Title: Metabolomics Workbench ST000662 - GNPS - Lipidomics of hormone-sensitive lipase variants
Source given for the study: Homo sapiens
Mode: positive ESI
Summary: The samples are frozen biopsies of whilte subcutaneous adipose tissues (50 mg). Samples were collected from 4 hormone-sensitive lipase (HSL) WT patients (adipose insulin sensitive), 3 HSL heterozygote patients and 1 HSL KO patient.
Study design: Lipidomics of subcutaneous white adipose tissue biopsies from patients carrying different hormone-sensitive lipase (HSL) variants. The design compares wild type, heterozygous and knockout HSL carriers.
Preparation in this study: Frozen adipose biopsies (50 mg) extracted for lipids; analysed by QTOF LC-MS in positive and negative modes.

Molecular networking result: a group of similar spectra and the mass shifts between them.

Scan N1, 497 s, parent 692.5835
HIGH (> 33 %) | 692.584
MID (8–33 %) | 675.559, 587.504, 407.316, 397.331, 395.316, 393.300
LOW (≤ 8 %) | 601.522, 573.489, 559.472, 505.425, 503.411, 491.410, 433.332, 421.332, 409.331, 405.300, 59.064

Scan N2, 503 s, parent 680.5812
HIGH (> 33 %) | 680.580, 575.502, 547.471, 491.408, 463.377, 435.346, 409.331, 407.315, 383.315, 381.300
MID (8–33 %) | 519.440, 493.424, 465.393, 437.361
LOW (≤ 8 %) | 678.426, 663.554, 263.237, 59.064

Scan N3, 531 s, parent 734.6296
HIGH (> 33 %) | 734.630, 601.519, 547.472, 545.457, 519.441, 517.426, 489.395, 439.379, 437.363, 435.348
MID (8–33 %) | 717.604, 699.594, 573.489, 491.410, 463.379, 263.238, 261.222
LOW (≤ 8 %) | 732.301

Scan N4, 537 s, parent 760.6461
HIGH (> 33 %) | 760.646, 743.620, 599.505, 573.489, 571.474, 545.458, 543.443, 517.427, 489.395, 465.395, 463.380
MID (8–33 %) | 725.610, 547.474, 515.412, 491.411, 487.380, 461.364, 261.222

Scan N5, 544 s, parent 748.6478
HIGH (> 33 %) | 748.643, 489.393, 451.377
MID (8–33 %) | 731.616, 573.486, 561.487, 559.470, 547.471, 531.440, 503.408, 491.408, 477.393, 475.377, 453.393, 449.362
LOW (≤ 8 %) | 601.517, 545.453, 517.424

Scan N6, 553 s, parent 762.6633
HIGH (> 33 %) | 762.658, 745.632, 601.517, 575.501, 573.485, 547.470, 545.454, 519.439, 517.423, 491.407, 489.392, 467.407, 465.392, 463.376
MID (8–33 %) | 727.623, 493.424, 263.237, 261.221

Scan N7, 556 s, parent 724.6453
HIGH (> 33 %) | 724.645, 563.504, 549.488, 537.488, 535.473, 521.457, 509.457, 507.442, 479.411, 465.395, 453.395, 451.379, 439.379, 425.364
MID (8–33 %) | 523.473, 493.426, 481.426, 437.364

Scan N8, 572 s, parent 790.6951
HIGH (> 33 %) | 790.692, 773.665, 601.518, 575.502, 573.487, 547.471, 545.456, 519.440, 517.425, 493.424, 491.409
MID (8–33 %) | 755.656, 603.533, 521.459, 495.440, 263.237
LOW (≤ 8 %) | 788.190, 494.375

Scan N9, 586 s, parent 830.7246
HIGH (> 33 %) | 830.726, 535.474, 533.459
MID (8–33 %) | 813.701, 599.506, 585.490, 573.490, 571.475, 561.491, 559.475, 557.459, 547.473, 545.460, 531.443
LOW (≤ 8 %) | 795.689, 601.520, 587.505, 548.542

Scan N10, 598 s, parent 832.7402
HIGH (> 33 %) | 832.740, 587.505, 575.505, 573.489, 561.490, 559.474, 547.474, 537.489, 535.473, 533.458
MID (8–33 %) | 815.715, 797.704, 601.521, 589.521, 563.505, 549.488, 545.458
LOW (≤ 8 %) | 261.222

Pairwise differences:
N6 to N10: +70.077, +C5H10
N8 to N10: +42.045, +C3H6
N9 to N10: +2.016, +H2
N7 to N10: +108.095, +C8H12
N5 to N10: +84.092, +C6H12
N1 to N10: +140.157, +C10H20
N3 to N6: +28.034, +C2H4
N4 to N6: +2.017, +H2
N2 to N6: +82.082, +C6H10

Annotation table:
N10: Level 3: TG 49:3 | C52H94O6 | [M+NH4]+. Sum composition; the individual chains are not resolved.
N6: Lipid: TG 44:3 (C47H84O6, [M+NH4]+).
N8: triacylglycerol; TG 46:3; C49H88O6; [M+NH4]+. Sum composition; the individual chains are not resolved.
N9: Level 3: TG 49:4 | C52H92O6 | [M+NH4]+.
N7: [M+NH4]+ of TG 41:1, C44H82O6 (rule-based lipid annotation). Only the total of carbons and double bonds is known.
N5: Main product ions: 561.487 C36H65O4+, 489.393 C31H53O4+, 453.393 C28H53O4+, 451.377 C28H51O4+. triacylglycerol; TG 43:3; C46H82O6; [M+NH4]+.
N1: Peaks explained: 587.504 C38H67O4+, 407.316 C25H43O4+, 395.316 C24H43O4+. triacylglycerol; TG 39:3; C42H74O6; [M+NH4]+.
N3: Level 3: TG 42:3 | C45H80O6 | [M+NH4]+. Only the total of carbons and double bonds is known.
N4: [M+NH4]+ of TG 44:4, C47H82O6 (rule-based lipid annotation).
N2: Assigned ions: 575.502 C37H67O4+, 383.315 C23H43O4+, 381.300 C23H41O4+. Level 3: TG 38:2 | C41H74O6 | [M+NH4]+.
